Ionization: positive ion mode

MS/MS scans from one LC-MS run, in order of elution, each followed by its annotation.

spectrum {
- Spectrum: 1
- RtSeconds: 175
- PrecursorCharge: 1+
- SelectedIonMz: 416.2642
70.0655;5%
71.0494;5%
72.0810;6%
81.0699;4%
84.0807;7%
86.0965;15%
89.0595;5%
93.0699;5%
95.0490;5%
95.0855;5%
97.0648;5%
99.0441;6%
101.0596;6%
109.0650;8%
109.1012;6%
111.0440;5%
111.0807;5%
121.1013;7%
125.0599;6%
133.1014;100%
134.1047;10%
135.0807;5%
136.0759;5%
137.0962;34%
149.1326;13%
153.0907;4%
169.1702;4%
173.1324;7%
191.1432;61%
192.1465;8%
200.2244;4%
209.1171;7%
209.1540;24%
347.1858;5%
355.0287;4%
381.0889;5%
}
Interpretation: C21H38NO7+; most likely C21H34O7 as [M+NH4]+. No structure assigned. Estimated probability 0.94.
Fragment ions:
- 209.1540 C13H21O2+
- 209.1171 C12H17O3+
- 191.1432 C13H19O+
- 173.1324 C13H17+
- 153.0907 C9H13O2+
- 149.1326 C11H17+
- 137.0962 C9H13O+
- 135.0807 C9H11O+
- 133.1014 C10H13+
- 125.0599 C7H9O2+
- 121.1013 C9H13+
- 111.0807 C7H11O+
- 111.0440 C6H7O2+
- 109.1012 C8H13+
- 109.0650 C7H9O+
- 101.0596 C5H9O2+
- 99.0441 C5H7O2+
- 97.0648 C6H9O+
- 95.0855 C7H11+
- 95.0490 C6H7O+
- 93.0699 C7H9+
- 89.0595 C4H9O2+
- 81.0699 C6H9+
- 71.0494 C4H7O+

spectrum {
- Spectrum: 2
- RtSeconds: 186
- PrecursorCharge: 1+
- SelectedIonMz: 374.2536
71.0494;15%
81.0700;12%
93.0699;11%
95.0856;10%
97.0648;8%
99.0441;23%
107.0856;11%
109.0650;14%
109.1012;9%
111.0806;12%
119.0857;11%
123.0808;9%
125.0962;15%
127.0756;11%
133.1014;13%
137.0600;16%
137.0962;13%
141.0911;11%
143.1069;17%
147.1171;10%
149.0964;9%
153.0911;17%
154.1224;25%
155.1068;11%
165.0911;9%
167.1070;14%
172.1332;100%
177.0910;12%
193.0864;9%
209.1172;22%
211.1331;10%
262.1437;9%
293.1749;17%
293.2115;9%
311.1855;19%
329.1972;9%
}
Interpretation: Ion formula C19H36NO6+; adduct and structure open. Estimated probability 0.91.
Fragment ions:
- 311.1855 C17H27O5+ (loss of C2H9NO)
- 293.2115 C18H29O3+ (loss of CH7NO3)
- 293.1749 C17H25O4+ (loss of C2H11NO2)
- 211.1331 C12H19O3+
- 193.0864 C11H13O3+
- 177.0910 C11H13O2+
- 172.1332 C9H18NO2+
- 167.1070 C10H15O2+
- 165.0911 C10H13O2+
- 155.1068 C9H15O2+
- 154.1224 C9H16NO+
- 153.0911 C9H13O2+
- 149.0964 C10H13O+
- 147.1171 C11H15+
- 143.1069 C8H15O2+
- 141.0911 C8H13O2+
- 137.0962 C9H13O+
- 137.0600 C8H9O2+
- 133.1014 C10H13+
- 127.0756 C7H11O2+
- 125.0962 C8H13O+
- 123.0808 C8H11O+
- 119.0857 C9H11+
- 111.0806 C7H11O+
- 109.1012 C8H13+
- 109.0650 C7H9O+
- 107.0856 C8H11+
- 99.0441 C5H7O2+
- 97.0648 C6H9O+
- 95.0856 C7H11+
- 93.0699 C7H9+
- 81.0700 C6H9+
- 71.0494 C4H7O+

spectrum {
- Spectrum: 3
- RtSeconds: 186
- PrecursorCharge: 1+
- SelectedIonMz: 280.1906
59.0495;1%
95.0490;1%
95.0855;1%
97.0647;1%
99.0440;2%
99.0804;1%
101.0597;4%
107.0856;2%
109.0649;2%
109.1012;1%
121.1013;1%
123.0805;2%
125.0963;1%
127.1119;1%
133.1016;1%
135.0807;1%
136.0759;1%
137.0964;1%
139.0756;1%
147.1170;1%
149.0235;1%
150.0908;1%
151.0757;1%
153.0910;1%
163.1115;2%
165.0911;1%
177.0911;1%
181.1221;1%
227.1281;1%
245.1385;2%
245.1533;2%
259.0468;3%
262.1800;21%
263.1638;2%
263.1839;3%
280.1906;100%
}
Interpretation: Ion formula C16H26NO3+; adduct and structure open. Estimated probability 0.99.
Fragment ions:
- 280.1906 C16H26NO3+ (precursor)
- 263.1638 C16H23O3+ (loss of NH3)
- 262.1800 C16H24NO2+ (loss of H2O)
- 245.1533 C16H21O2+ (loss of H2O + NH3)
- 181.1221 C11H17O2+ (loss of C5H9NO)
- 177.0911 C11H13O2+
- 165.0911 C10H13O2+
- 163.1115 C11H15O+
- 153.0910 C9H13O2+
- 151.0757 C9H11O2+
- 150.0908 C9H12NO+
- 149.0235 C8H5O3+
- 147.1170 C11H15+
- 139.0756 C8H11O2+
- 137.0964 C9H13O+
- 136.0759 C8H10NO+
- 135.0807 C9H11O+
- 133.1016 C10H13+
- 127.1119 C8H15O+
- 125.0963 C8H13O+
- 123.0805 C8H11O+
- 121.1013 C9H13+
- 109.1012 C8H13+
- 109.0649 C7H9O+
- 107.0856 C8H11+
- 101.0597 C5H9O2+
- 99.0804 C6H11O+
- 99.0440 C5H7O2+
- 97.0647 C6H9O+
- 95.0855 C7H11+
- 95.0490 C6H7O+
- 59.0495 C3H7O+

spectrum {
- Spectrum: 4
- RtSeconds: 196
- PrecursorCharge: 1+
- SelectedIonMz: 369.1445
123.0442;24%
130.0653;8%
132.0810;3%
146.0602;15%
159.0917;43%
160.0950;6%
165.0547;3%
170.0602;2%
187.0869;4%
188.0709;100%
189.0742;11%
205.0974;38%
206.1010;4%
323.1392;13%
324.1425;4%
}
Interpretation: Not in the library, but it fragments like a known compound (O=C(CCc1ccccc1)NC(Cc1c[nH]c2ccccc12)C(=O)O) offset by +31.9898 = +O2. (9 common, 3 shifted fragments) Ion C20H21N2O5+, neutral C20H20N2O5. Reads as two more oxygens. The formula is firmer than the structure.
Fragment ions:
- 323.1392 C19H19N2O3+ (loss of CH2O2)
- 205.0974 C11H13N2O2+
- 188.0709 C11H10NO2+
- 187.0869 C11H11N2O+
- 170.0602 C11H8NO+
- 165.0547 C9H9O3+
- 159.0917 C10H11N2+
- 146.0602 C9H8NO+
- 132.0810 C9H10N+
- 130.0653 C9H8N+
- 123.0442 C7H7O2+

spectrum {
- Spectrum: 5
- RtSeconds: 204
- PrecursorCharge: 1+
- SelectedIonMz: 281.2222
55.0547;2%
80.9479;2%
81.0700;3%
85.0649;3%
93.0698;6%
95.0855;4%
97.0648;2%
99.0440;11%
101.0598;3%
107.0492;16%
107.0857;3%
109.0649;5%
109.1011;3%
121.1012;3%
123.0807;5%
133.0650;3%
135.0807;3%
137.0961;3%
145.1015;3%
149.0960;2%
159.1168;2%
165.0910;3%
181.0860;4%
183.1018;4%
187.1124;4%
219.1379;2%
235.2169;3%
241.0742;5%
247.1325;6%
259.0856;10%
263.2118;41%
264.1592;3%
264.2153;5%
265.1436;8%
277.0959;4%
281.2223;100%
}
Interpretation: Ion formula C16H29N2O2+; adduct and structure open. Estimated probability 0.97.
Fragment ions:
- 281.2223 C16H29N2O2+ (precursor)
- 263.2118 C16H27N2O+ (loss of H2O)
- 235.2169 C15H27N2+ (loss of CH2O2)
- 165.0910 C10H13O2+
- 149.0960 C10H13O+
- 145.1015 C11H13+
- 137.0961 C9H13O+
- 135.0807 C9H11O+
- 133.0650 C9H9O+
- 123.0807 C8H11O+
- 121.1012 C9H13+
- 109.1011 C8H13+
- 109.0649 C7H9O+
- 107.0857 C8H11+
- 107.0492 C7H7O+
- 101.0598 C5H9O2+
- 99.0440 C5H7O2+
- 97.0648 C6H9O+
- 95.0855 C7H11+
- 93.0698 C7H9+
- 85.0649 C5H9O+
- 81.0700 C6H9+
- 55.0547 C4H7+

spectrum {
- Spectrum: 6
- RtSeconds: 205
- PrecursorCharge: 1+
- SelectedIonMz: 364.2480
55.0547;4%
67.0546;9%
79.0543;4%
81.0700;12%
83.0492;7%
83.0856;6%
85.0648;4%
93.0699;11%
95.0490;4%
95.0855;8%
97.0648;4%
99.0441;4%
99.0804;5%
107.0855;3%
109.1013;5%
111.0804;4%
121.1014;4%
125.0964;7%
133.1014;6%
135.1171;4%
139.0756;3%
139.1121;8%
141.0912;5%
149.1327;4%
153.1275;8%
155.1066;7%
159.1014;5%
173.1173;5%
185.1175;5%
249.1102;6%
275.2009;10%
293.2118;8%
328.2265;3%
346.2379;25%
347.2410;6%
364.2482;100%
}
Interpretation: Ion formula C21H34NO4+; adduct and structure open. Estimated probability 0.97.
Fragment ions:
- 364.2482 C21H34NO4+ (precursor)
- 346.2379 C21H32NO3+ (loss of H2O)
- 328.2265 C21H30NO2+ (loss of 2 H2O)
- 293.2118 C18H29O3+ (loss of C3H5NO)
- 275.2009 C18H27O2+ (loss of C3H7NO2)
- 185.1175 C10H17O3+
- 173.1173 C9H17O3+
- 159.1014 C8H15O3+
- 155.1066 C9H15O2+
- 153.1275 C10H17O+
- 149.1327 C11H17+
- 141.0912 C8H13O2+
- 139.1121 C9H15O+
- 139.0756 C8H11O2+
- 135.1171 C10H15+
- 133.1014 C10H13+
- 125.0964 C8H13O+
- 121.1014 C9H13+
- 111.0804 C7H11O+
- 109.1013 C8H13+
- 107.0855 C8H11+
- 99.0804 C6H11O+
- 99.0441 C5H7O2+
- 97.0648 C6H9O+
- 95.0855 C7H11+
- 95.0490 C6H7O+
- 93.0699 C7H9+
- 85.0648 C5H9O+
- 83.0856 C6H11+
- 83.0492 C5H7O+
- 81.0700 C6H9+
- 79.0543 C6H7+
- 67.0546 C5H7+
- 55.0547 C4H7+

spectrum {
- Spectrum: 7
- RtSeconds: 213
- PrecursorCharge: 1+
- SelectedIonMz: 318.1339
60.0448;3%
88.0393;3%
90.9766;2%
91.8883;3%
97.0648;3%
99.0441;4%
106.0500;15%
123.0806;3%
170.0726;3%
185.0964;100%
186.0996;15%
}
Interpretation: C17H20NO5+; most likely C17H19NO5 as [M+H]+. No structure assigned. Estimated probability 0.99.
Candidates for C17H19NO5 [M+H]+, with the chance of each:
- COc1ccc2cc(C(C)C(=O)NC(CO)C(=O)O)ccc2c1 (in silico) (17%)
- not listed (83%)
Fragment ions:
- 185.0964 C13H13O+
- 106.0500 C3H8NO3+
- 99.0441 C5H7O2+

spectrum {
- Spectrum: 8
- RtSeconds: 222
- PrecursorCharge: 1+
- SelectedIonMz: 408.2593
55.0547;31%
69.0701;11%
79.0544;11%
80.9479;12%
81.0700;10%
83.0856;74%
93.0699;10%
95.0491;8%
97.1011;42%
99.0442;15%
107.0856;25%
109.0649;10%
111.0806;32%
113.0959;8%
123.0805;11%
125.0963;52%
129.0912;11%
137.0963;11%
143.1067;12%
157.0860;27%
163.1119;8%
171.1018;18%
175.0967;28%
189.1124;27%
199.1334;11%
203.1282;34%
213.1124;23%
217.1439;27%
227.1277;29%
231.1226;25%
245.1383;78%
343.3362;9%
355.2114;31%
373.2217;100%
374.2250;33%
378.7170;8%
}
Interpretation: C19H38NO8+; most likely C19H34O8 as [M+NH4]+. No structure assigned. Estimated probability 0.98.
Fragment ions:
- 373.2217 C19H33O7+ (loss of H2O + NH3)
- 355.2114 C19H31O6+ (loss of 2 H2O + NH3)
- 245.1383 C12H21O5+
- 231.1226 C11H19O5+
- 217.1439 C11H21O4+
- 213.1124 C11H17O4+
- 203.1282 C10H19O4+
- 199.1334 C11H19O3+
- 189.1124 C9H17O4+
- 175.0967 C8H15O4+
- 171.1018 C9H15O3+
- 163.1119 C11H15O+
- 157.0860 C8H13O3+
- 143.1067 C8H15O2+
- 137.0963 C9H13O+
- 129.0912 C7H13O2+
- 125.0963 C8H13O+
- 123.0805 C8H11O+
- 113.0959 C7H13O+
- 111.0806 C7H11O+
- 109.0649 C7H9O+
- 107.0856 C8H11+
- 99.0442 C5H7O2+
- 97.1011 C7H13+
- 95.0491 C6H7O+
- 93.0699 C7H9+
- 83.0856 C6H11+
- 81.0700 C6H9+
- 79.0544 C6H7+
- 69.0701 C5H9+
- 55.0547 C4H7+

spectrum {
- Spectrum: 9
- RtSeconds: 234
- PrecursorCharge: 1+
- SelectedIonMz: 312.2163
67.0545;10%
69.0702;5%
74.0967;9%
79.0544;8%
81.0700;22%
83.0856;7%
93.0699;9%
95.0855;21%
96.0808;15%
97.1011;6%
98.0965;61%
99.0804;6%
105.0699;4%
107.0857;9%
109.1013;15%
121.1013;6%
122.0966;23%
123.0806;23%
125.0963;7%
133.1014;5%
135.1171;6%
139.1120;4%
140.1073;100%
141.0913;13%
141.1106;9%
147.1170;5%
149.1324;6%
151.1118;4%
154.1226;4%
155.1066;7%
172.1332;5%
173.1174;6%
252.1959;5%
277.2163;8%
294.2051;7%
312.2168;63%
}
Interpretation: Ion formula C17H30NO4+; adduct and structure open. Estimated probability 0.99.
Fragment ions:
- 312.2168 C17H30NO4+ (precursor)
- 252.1959 C15H26NO2+ (loss of C2H4O2)
- 173.1174 C9H17O3+
- 172.1332 C9H18NO2+
- 155.1066 C9H15O2+
- 154.1226 C9H16NO+
- 151.1118 C10H15O+
- 149.1324 C11H17+
- 147.1170 C11H15+
- 141.0913 C8H13O2+
- 140.1073 C8H14NO+
- 139.1120 C9H15O+
- 135.1171 C10H15+
- 133.1014 C10H13+
- 125.0963 C8H13O+
- 123.0806 C8H11O+
- 122.0966 C8H12N+
- 121.1013 C9H13+
- 109.1013 C8H13+
- 107.0857 C8H11+
- 105.0699 C8H9+
- 99.0804 C6H11O+
- 98.0965 C6H12N+
- 97.1011 C7H13+
- 96.0808 C6H10N+
- 95.0855 C7H11+
- 93.0699 C7H9+
- 83.0856 C6H11+
- 81.0700 C6H9+
- 79.0544 C6H7+
- 74.0967 C4H12N+
- 69.0702 C5H9+
- 67.0545 C5H7+

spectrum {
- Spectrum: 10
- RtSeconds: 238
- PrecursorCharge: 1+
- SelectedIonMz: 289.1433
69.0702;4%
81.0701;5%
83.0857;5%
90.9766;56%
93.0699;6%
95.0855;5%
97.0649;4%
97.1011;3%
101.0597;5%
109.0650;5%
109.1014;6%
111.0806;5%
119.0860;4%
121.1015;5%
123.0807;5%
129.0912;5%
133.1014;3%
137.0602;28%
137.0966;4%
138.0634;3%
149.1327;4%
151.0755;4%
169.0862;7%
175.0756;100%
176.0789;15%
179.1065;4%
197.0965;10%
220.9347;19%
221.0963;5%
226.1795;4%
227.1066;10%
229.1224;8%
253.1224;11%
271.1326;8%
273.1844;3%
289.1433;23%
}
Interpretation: Ion formula C17H21O4+; adduct and structure open. Estimated probability 0.99.
Fragment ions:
- 289.1433 C17H21O4+ (precursor)
- 271.1326 C17H19O3+ (loss of H2O)
- 253.1224 C17H17O2+ (loss of 2 H2O)
- 229.1224 C15H17O2+ (loss of C2H4O2)
- 227.1066 C15H15O2+ (loss of C2H6O2)
- 221.0963 C16H13O+ (loss of CH8O3)
- 197.0965 C14H13O+ (loss of C3H8O3)
- 175.0756 C11H11O2+
- 169.0862 C9H13O3+
- 151.0755 C9H11O2+
- 137.0966 C9H13O+
- 137.0602 C8H9O2+
- 129.0912 C7H13O2+
- 123.0807 C8H11O+
- 121.1015 C9H13+
- 119.0860 C9H11+
- 111.0806 C7H11O+
- 109.1014 C8H13+
- 109.0650 C7H9O+
- 101.0597 C5H9O2+
- 97.0649 C6H9O+
- 95.0855 C7H11+
- 93.0699 C7H9+
- 83.0857 C6H11+
- 81.0701 C6H9+

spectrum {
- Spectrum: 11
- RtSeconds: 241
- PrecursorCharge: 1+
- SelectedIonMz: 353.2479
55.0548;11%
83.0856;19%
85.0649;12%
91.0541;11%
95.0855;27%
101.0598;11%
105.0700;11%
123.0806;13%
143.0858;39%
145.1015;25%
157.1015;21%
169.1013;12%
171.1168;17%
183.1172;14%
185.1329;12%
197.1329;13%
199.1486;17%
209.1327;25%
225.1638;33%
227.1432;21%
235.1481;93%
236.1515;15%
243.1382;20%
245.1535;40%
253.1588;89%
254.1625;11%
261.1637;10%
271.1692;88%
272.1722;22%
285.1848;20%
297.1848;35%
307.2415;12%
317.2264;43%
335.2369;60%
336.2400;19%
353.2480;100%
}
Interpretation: Ion formula C24H33O2+; adduct and structure open. Estimated probability 0.99.
Fragment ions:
- 353.2480 C24H33O2+ (precursor)
- 335.2369 C24H31O+ (loss of H2O)
- 317.2264 C24H29+ (loss of 2 H2O)
- 307.2415 C23H31+ (loss of CH2O2)
- 297.1848 C20H25O2+ (loss of C4H8)
- 285.1848 C19H25O2+ (loss of C5H8)
- 271.1692 C18H23O2+ (loss of C6H10)
- 253.1588 C18H21O+
- 245.1535 C16H21O2+
- 243.1382 C16H19O2+
- 235.1481 C18H19+
- 227.1432 C16H19O+
- 225.1638 C17H21+
- 209.1327 C16H17+
- 199.1486 C15H19+
- 197.1329 C15H17+
- 185.1329 C14H17+
- 183.1172 C14H15+
- 171.1168 C13H15+
- 169.1013 C13H13+
- 157.1015 C12H13+
- 145.1015 C11H13+
- 143.0858 C11H11+
- 123.0806 C8H11O+
- 105.0700 C8H9+
- 101.0598 C5H9O2+
- 95.0855 C7H11+
- 91.0541 C7H7+
- 85.0649 C5H9O+
- 83.0856 C6H11+
- 55.0548 C4H7+

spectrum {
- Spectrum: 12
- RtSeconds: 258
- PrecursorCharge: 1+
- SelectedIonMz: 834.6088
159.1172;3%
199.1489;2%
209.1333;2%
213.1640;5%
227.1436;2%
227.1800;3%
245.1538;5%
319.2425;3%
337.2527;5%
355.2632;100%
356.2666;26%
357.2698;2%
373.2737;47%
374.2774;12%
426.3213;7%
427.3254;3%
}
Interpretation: Ion formula C48H84NO10+; adduct and structure open. Estimated probability 0.95.
Fragment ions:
- 426.3213 C24H44NO5+
- 373.2737 C24H37O3+
- 355.2632 C24H35O2+
- 337.2527 C24H33O+
- 245.1538 C16H21O2+
- 213.1640 C16H21+

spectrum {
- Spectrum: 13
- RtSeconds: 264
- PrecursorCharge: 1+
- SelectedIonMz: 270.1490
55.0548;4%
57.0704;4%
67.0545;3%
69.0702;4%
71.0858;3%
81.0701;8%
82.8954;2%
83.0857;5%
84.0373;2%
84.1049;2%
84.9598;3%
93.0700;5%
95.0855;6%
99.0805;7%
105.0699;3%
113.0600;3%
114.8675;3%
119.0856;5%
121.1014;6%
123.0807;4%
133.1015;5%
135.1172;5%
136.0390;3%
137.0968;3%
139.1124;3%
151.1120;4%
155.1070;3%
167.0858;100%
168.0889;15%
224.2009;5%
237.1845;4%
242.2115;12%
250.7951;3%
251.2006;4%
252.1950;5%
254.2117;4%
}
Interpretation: Ion formula C17H20NO2+; adduct and structure open. Estimated probability 1.00.
Fragment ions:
- 167.0858 C13H11+
- 135.1172 C10H15+
- 133.1015 C10H13+
- 121.1014 C9H13+
- 119.0856 C9H11+
- 99.0805 C6H11O+
- 95.0855 C7H11+
- 93.0700 C7H9+
- 83.0857 C6H11+
- 81.0701 C6H9+
- 69.0702 C5H9+

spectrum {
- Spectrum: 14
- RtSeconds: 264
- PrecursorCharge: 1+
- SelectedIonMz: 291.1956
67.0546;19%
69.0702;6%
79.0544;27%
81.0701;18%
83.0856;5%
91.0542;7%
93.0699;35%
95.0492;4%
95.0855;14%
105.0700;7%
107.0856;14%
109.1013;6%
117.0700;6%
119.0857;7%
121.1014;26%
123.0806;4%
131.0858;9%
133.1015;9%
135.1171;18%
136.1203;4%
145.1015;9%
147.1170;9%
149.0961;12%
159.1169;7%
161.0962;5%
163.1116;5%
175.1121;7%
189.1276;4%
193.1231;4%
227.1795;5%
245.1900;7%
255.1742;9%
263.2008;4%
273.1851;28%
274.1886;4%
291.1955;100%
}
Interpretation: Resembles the [M+H-H2O]+ spectrum of FA 18:3;O (m/z 277.2162); the precursor differs by +O -H2. 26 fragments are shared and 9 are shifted. Ion formula C18H27O3+. Most simply CH2 oxidized to a carbonyl, position undetermined. The formula is firmer than the structure.
Fragment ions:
- 291.1955 C18H27O3+ (precursor)
- 273.1851 C18H25O2+ (loss of H2O)
- 255.1742 C18H23O+ (loss of 2 H2O)
- 189.1276 C13H17O+
- 175.1121 C12H15O+
- 163.1116 C11H15O+
- 161.0962 C11H13O+
- 159.1169 C12H15+
- 149.0961 C10H13O+
- 147.1170 C11H15+
- 145.1015 C11H13+
- 135.1171 C10H15+
- 133.1015 C10H13+
- 131.0858 C10H11+
- 123.0806 C8H11O+
- 121.1014 C9H13+
- 119.0857 C9H11+
- 117.0700 C9H9+
- 109.1013 C8H13+
- 107.0856 C8H11+
- 105.0700 C8H9+
- 95.0855 C7H11+
- 95.0492 C6H7O+
- 93.0699 C7H9+
- 91.0542 C7H7+
- 83.0856 C6H11+
- 81.0701 C6H9+
- 79.0544 C6H7+
- 69.0702 C5H9+
- 67.0546 C5H7+

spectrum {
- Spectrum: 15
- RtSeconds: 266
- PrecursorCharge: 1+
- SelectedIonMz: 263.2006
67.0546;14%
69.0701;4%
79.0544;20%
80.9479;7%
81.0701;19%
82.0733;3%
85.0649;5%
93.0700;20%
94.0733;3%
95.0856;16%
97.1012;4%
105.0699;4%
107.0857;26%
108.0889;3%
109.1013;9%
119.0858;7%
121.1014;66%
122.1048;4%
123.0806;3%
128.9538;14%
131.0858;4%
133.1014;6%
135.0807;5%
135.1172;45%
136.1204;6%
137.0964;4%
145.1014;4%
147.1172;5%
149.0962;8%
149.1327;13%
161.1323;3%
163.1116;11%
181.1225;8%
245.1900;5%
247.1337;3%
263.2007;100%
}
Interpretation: Ion formula C17H27O2+; adduct and structure open. Estimated probability 1.00.
Fragment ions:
- 263.2007 C17H27O2+ (precursor)
- 245.1900 C17H25O+ (loss of H2O)
- 181.1225 C11H17O2+ (loss of C6H10)
- 163.1116 C11H15O+
- 161.1323 C12H17+
- 149.1327 C11H17+
- 149.0962 C10H13O+
- 147.1172 C11H15+
- 145.1014 C11H13+
- 137.0964 C9H13O+
- 135.1172 C10H15+
- 135.0807 C9H11O+
- 133.1014 C10H13+
- 131.0858 C10H11+
- 123.0806 C8H11O+
- 121.1014 C9H13+
- 119.0858 C9H11+
- 109.1013 C8H13+
- 107.0857 C8H11+
- 105.0699 C8H9+
- 97.1012 C7H13+
- 95.0856 C7H11+
- 93.0700 C7H9+
- 85.0649 C5H9O+
- 81.0701 C6H9+
- 79.0544 C6H7+
- 69.0701 C5H9+
- 67.0546 C5H7+

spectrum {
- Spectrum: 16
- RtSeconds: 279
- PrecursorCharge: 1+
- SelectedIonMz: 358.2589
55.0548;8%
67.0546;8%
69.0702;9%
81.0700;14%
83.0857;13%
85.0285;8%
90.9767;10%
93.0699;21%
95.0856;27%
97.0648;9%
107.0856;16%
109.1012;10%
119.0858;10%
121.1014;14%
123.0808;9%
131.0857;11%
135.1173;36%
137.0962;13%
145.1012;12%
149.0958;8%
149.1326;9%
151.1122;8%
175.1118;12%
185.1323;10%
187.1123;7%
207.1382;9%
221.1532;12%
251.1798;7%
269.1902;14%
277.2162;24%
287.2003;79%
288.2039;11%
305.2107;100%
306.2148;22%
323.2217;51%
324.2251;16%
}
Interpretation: C19H36NO5+; most likely C19H32O5 as [M+NH4]+. No structure assigned. Estimated probability 0.94.
Fragment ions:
- 323.2217 C19H31O4+ (loss of H2O + NH3)
- 305.2107 C19H29O3+ (loss of 2 H2O + NH3)
- 287.2003 C19H27O2+ (loss of H9NO3)
- 277.2162 C18H29O2+ (loss of CH7NO3)
- 269.1902 C19H25O+ (loss of H11NO4)
- 187.1123 C13H15O+
- 185.1323 C14H17+
- 175.1118 C12H15O+
- 151.1122 C10H15O+
- 149.1326 C11H17+
- 149.0958 C10H13O+
- 145.1012 C11H13+
- 137.0962 C9H13O+
- 135.1173 C10H15+
- 131.0857 C10H11+
- 123.0808 C8H11O+
- 121.1014 C9H13+
- 119.0858 C9H11+
- 109.1012 C8H13+
- 107.0856 C8H11+
- 97.0648 C6H9O+
- 95.0856 C7H11+
- 93.0699 C7H9+
- 85.0285 C4H5O2+
- 83.0857 C6H11+
- 81.0700 C6H9+
- 69.0702 C5H9+
- 67.0546 C5H7+
- 55.0548 C4H7+

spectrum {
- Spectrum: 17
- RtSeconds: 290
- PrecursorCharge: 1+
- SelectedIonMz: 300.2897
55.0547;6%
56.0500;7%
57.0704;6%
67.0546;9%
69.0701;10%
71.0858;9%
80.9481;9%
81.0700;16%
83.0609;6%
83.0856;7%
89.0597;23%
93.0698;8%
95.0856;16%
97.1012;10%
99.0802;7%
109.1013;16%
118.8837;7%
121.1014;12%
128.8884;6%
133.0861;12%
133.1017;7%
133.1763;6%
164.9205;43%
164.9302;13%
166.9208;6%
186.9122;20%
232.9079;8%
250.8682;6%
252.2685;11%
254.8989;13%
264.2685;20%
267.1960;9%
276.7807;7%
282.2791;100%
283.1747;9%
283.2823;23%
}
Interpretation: Ion formula C18H38NO2+; adduct and structure open. Estimated probability 1.00.
Fragment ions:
- 282.2791 C18H36NO+ (loss of H2O)
- 264.2685 C18H34N+ (loss of 2 H2O)
- 252.2685 C17H34N+ (loss of CH4O2)
- 133.1017 C10H13+
- 121.1014 C9H13+
- 109.1013 C8H13+
- 99.0802 C6H11O+
- 97.1012 C7H13+
- 95.0856 C7H11+
- 93.0698 C7H9+
- 83.0856 C6H11+
- 81.0700 C6H9+
- 71.0858 C5H11+
- 69.0701 C5H9+
- 67.0546 C5H7+
- 57.0704 C4H9+
- 56.0500 C3H6N+
- 55.0547 C4H7+

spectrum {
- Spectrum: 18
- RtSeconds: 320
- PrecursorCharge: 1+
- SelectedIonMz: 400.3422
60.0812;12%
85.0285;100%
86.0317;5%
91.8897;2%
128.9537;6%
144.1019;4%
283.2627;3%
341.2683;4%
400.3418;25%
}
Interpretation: Ion formula C23H46NO4+; adduct and structure open. Estimated probability 1.00.
Fragment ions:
- 400.3418 C23H46NO4+ (precursor)
- 341.2683 C20H37O4+ (loss of C3H9N)
- 85.0285 C4H5O2+
- 60.0812 C3H10N+

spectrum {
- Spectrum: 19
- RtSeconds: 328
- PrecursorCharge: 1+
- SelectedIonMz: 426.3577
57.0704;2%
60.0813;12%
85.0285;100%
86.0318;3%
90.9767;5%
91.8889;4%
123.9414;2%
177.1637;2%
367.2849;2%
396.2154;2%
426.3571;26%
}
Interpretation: CAR 18:1, C25H47NO4, [M+H]+; acylcarnitine by its class-specific fragments.
Fragment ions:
- 426.3571 C25H48NO4+ (precursor)
- 85.0285 C4H5O2+
- 60.0813 C3H10N+

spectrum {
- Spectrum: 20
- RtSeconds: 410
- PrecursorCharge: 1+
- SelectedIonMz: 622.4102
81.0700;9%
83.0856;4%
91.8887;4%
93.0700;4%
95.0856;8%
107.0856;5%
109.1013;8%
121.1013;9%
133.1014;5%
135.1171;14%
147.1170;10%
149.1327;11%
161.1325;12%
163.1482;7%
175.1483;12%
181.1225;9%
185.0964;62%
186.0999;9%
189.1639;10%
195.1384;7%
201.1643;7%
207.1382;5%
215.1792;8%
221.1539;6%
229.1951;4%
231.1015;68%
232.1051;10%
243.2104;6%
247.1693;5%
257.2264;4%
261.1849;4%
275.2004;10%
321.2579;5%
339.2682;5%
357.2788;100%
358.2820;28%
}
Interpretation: C38H56NO6+; most likely C38H52O6 as [M+NH4]+. No structure assigned. Estimated probability 0.94.
Candidates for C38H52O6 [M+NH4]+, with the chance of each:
- COc1ccc2cc(C(C)C(=O)OC3CCC4(C)C(C3)CC(O)C3C4CCC4(C)C(C(C)CCC(=O)O)CCC34)ccc2c1 (in silico) (9%)
- COc1ccc2cc(C(C)C(=O)OC3CCC4(C)C(CCC5C4CC(O)C4(C)C(C(C)CCC(=O)O)CCC54)C3)ccc2c1 (in silico) (3%)
- not listed (88%)
Fragment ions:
- 357.2788 C24H37O2+
- 339.2682 C24H35O+
- 321.2579 C24H33+
- 275.2004 C18H27O2+
- 247.1693 C16H23O2+
- 243.2104 C18H27+
- 231.1015 C14H15O3+
- 221.1539 C14H21O2+
- 215.1792 C16H23+
- 207.1382 C13H19O2+
- 201.1643 C15H21+
- 195.1384 C12H19O2+
- 189.1639 C14H21+
- 185.0964 C13H13O+
- 181.1225 C11H17O2+
- 175.1483 C13H19+
- 163.1482 C12H19+
- 161.1325 C12H17+
- 149.1327 C11H17+
- 147.1170 C11H15+
- 135.1171 C10H15+
- 133.1014 C10H13+
- 121.1013 C9H13+
- 109.1013 C8H13+
- 107.0856 C8H11+
- 95.0856 C7H11+
- 81.0700 C6H9+

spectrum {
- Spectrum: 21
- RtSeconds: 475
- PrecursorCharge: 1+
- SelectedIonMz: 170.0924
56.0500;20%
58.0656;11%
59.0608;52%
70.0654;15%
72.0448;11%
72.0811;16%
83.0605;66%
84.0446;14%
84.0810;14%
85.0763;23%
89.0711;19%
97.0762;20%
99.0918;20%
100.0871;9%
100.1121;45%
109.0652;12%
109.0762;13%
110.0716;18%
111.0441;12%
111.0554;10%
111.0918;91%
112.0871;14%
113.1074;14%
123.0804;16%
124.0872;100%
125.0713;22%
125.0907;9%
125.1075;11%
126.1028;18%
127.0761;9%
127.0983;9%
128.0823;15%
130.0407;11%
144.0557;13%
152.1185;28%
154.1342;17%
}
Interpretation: C7H12N3O2+; most likely C7H11N3O2 as [M+H]+. No structure assigned. Estimated probability 0.80.
Candidates, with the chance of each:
- 1-Methyl-L-histidine, Cn1cnc(CC(N)C(=O)O)c1 as [M+H]+ (6%)
- 3-methylhistidine, C[n+]1c[nH]cc1CC(N)C(=O)O as [M+H]+ (6%)
- 2-(1H-imidazol-5-ylmethylamino)propanoic acid, CC(NCc1cnc[nH]1)C(=O)O as [M+H]+ (4%)
- not listed (84%)
Fragment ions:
- 128.0823 C5H10N3O+ (loss of C2H2O)
- 126.1028 C6H12N3+ (loss of CO2)
- 125.0713 C6H9N2O+ (loss of CH3NO)
- 124.0872 C6H10N3+ (loss of CH2O2)
- 112.0871 C5H10N3+ (loss of C2H2O2)
- 111.0918 C6H11N2+ (loss of CHNO2)
- 111.0554 C5H7N2O+ (loss of C2H5NO)
- 111.0441 C6H7O2+ (loss of CH5N3)
- 110.0716 C5H8N3+ (loss of C2H4O2)
- 109.0762 C6H9N2+ (loss of CH3NO2)
- 100.0871 C4H10N3+ (loss of C3H2O2)
- 99.0918 C5H11N2+ (loss of C2HNO2)
- 97.0762 C5H9N2+ (loss of C2H3NO2)
- 89.0711 C3H9N2O+ (loss of C4H3NO)
- 85.0763 C4H9N2+ (loss of C3H3NO2)
- 84.0810 C5H10N+ (loss of C2H2N2O2)
- 84.0446 C4H6NO+ (loss of C3H6N2O)
- 83.0605 C4H7N2+ (loss of C3H5NO2)
- 72.0811 C4H10N+ (loss of C3H2N2O2)
- 72.0448 C3H6NO+ (loss of C4H6N2O)
- 70.0654 C4H8N+
- 59.0608 C2H7N2+
- 58.0656 C3H8N+
- 56.0500 C3H6N+
